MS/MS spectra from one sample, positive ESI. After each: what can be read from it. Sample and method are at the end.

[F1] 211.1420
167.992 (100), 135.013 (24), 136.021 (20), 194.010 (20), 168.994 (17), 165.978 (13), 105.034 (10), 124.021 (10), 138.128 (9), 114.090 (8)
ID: Unknown. RT 346 s.

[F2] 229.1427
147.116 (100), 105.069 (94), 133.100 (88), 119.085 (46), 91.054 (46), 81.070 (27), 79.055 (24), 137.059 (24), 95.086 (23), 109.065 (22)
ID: Likely formula C12H20O4 ([M+H]+, ion C12H21O4+). RT 312 s.
Peak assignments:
  79.055 C6H7+
  81.070 C6H9+
  91.054 C7H7+
  95.086 C7H11+
  105.069 C8H9+
  109.065 C7H9O+
  119.085 C9H11+
  133.100 C10H13+
  147.116 C11H15+

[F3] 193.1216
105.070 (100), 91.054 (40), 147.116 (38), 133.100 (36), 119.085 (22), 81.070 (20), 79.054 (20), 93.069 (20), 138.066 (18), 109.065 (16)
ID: Ion formula C12H17O2+; adduct and structure open. RT 311 s.
Peak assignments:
  79.054 C6H7+
  81.070 C6H9+
  91.054 C7H7+
  93.069 C7H9+
  105.070 C8H9+
  109.065 C7H9O+
  119.085 C9H11+
  133.100 C10H13+
  138.066 C8H10O2+•
  147.116 C11H15+

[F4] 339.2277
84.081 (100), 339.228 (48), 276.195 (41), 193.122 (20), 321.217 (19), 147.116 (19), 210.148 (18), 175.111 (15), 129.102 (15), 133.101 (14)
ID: Ion formula C18H31N2O4+; adduct and structure open. Likely class: Carboxylic acids and derivatives. RT 264 s.
Peak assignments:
  84.081 C5H10N+
  129.102 C6H13N2O+
  133.101 C10H13+
  147.116 C11H15+
  175.111 C12H15O+
  193.122 C12H17O2+
  210.148 C12H20NO2+
  276.195 C17H26NO2+
  321.217 C18H29N2O3+
  339.228 C18H31N2O4+ precursor

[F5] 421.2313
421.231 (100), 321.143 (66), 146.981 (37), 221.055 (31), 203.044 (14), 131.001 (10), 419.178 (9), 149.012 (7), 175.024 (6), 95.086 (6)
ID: Likely formula C18H39O7P ([M+Na]+, ion C18H39NaO7P+). RT 405 s.
Peak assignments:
  95.086 C7H11+
  146.981 C2H5NaO4P+
  203.044 C6H13NaO4P+
  221.055 C6H15NaO5P+
  321.143 C12H27NaO6P+
  421.231 C18H39NaO7P+ precursor
Ranked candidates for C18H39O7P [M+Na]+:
  Tri(butoxyethyl)phosphate, CCCCOCCOP(=O)(OCCOCCCC)OCCOCCCC (17%)
  none of these (83%)

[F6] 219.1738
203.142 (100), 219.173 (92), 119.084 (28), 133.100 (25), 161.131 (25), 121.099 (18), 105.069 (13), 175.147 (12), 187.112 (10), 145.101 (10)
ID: Ion formula C15H23O+; adduct and structure open. RT 316 s.
Peak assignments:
  105.069 C8H9+
  133.100 C10H13+
  145.101 C11H13+
  203.142 C14H19O+
  219.173 C15H23O+ precursor
Ranked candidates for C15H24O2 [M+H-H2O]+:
  3,5-Di-tert-butyl-4-hydroxybenzyl alcohol, CC(C)(C)c1cc(CO)cc(C(C)(C)C)c1O (30%)
  none of these (70%)

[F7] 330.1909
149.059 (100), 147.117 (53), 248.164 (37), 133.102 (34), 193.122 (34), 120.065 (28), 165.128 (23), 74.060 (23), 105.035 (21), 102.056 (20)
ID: Ion formula C16H28NO6+; adduct and structure open. RT 283 s.
Peak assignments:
  133.102 C10H13+
  147.117 C11H15+
  149.059 C9H9O2+
  193.122 C12H17O2+
  248.164 C15H22NO2+

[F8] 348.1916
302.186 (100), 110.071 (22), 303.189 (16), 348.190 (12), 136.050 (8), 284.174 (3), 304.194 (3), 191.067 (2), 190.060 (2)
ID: Best ion formula, uncertain: C18H26N3O4+. RT 256 s.
Peak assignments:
  110.071 C5H8N3+
  136.050 C6H6N3O+
  302.186 C17H24N3O2+
  348.190 C18H26N3O4+ precursor

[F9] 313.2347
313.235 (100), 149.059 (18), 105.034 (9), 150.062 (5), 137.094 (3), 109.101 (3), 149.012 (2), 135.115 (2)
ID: Unassigned. RT 393 s.

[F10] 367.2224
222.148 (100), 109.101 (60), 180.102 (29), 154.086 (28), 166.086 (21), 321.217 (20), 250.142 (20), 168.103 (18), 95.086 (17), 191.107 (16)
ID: Likely formula C19H30N2O5 ([M+H]+, ion C19H31N2O5+). RT 342 s.
Peak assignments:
  95.086 C7H11+
  109.101 C8H13+
  154.086 C8H12NO2+
  166.086 C9H12NO2+
  180.102 C10H14NO2+
  191.107 C12H15O2+
  222.148 C13H20NO2+
  250.142 C14H20NO3+
  321.217 C18H29N2O3+

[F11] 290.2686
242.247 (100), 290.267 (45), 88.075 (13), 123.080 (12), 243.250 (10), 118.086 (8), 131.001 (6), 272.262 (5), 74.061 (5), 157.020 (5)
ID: Likely formula C16H35NO3 ([M+H]+, ion C16H36NO3+). RT 314 s.
Peak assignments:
  74.061 C3H8NO+
  88.075 C4H10NO+
  118.086 C5H12NO2+
  123.080 C8H11O+
  242.247 C15H32NO+
  290.267 C16H36NO3+ precursor
Ranked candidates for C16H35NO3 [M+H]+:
  N,N-bis(2-hydroxyethyl)dodecan-1-amine oxide, CCCCCCCCCCCC[N+]([O-])(CCO)CCO (46%)
  none of these (54%)

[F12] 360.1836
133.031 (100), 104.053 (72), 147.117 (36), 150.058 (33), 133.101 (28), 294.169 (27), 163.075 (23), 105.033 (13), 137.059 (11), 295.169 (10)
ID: Likely formula C17H29NO5S ([M+H]+, ion C17H30NO5S+). RT 326 s.
Peak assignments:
  104.053 C4H10NS+
  105.033 C7H5O+
  133.031 C5H9O2S+
  133.101 C10H13+
  137.059 C8H9O2+
  147.117 C11H15+
  150.058 C5H12NO2S+
  163.075 C10H11O2+
  294.169 C16H24NO4+

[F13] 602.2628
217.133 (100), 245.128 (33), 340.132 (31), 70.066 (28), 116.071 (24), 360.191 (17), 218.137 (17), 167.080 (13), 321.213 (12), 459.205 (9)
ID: Likely formula C29H39N5O7S ([M+H]+, ion C29H40N5O7S+). RT 237 s.
Peak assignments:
  70.066 C4H8N+
  116.071 C5H10NO2+
  167.080 C6H9N5O+•
  217.133 C13H17N2O+
  245.128 C14H17N2O2+
  321.213 C13H29N4O5+
  340.132 C15H22N3O4S+
  459.205 C23H31N4O4S+
Ranked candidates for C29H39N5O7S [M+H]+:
  CSCCC(NC(=O)C1CCC(=O)N1)C(=O)N1CCCC1C(=O)NC(Cc1ccccc1)C(=O)N1CCCC1C(=O)O (in silico) (22%)
  none of these (78%)

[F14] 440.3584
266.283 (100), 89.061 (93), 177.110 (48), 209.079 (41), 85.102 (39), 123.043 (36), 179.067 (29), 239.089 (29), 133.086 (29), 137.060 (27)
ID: No confident match or formula. RT 395 s.

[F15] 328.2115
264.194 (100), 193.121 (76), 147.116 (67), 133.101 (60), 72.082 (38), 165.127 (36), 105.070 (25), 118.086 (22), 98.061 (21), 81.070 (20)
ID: Ion formula C17H30NO5+; adduct and structure open. RT 327 s.
Peak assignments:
  81.070 C6H9+
  98.061 C5H8NO+
  105.070 C8H9+
  118.086 C5H12NO2+
  133.101 C10H13+
  147.116 C11H15+
  165.127 C11H17O+
  193.121 C12H17O2+
  264.194 C16H26NO2+

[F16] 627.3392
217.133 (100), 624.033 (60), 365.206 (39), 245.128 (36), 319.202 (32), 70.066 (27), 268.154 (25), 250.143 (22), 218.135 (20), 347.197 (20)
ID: Likely formula C33H46N4O8 ([M+H]+, ion C33H47N4O8+). RT 323 s.
Peak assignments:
  70.066 C4H8N+
  217.133 C13H17N2O+
  245.128 C14H17N2O2+
  250.143 C14H20NO3+
  268.154 C14H22NO4+
  319.202 C18H27N2O3+
  347.197 C22H25N3O+•
  365.206 C19H29N2O5+

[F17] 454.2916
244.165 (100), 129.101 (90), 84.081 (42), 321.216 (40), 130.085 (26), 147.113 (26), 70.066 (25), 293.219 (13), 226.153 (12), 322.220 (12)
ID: Likely formula C23H39N3O6 ([M+H]+, ion C23H40N3O6+). RT 258 s.
Peak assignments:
  70.066 C4H8N+
  84.081 C5H10N+
  129.101 C6H13N2O+
  130.085 C6H12NO2+
  147.113 C6H15N2O2+
  244.165 C11H22N3O3+
  321.216 C18H29N2O3+

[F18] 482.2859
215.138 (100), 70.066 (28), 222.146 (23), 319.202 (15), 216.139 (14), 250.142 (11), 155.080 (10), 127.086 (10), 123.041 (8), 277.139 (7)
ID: No annotation. RT 302 s.

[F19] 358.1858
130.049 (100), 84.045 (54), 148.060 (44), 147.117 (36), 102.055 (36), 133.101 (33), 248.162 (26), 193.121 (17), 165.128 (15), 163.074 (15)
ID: Ion formula C17H28NO7+; adduct and structure open. RT 275 s.
Peak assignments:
  84.045 C4H6NO+
  102.055 C4H8NO2+
  130.049 C5H8NO3+
  133.101 C10H13+
  147.117 C11H15+
  148.060 C5H10NO4+
  163.074 C10H11O2+
  165.128 C11H17O+

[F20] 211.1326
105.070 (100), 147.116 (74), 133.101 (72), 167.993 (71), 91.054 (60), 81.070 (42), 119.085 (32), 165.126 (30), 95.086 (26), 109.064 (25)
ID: Best ion formula, uncertain: C12H19O3+. RT 311 s.
Peak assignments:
  81.070 C6H9+
  91.054 C7H7+
  95.086 C7H11+
  105.070 C8H9+
  109.064 C7H9O+
  119.085 C9H11+
  133.101 C10H13+
  147.116 C11H15+
Ranked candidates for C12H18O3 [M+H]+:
  Jasmonic acid, CCC=CCC1C(=O)CCC1CC(=O)O (31%)
  none of these (69%)

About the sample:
Source: Homo sapiens
MS platform: maXis
Study design: Preterm infants born to mothers with or without a history of asthma were followed in the NICU. Stool (FS) and breast milk feed (BMS) samples were profiled by untargeted LC-MS/MS to compare metabolomes between maternal asthma and control groups over the first weeks of life.
This injection: clinical group: preterm infant; method: C18 RP-UHPLC, positive mode, Bruker maXis; material: milk feed
Title: CMI - IPH - The Association Between Milk Feedings in the Preterm Population
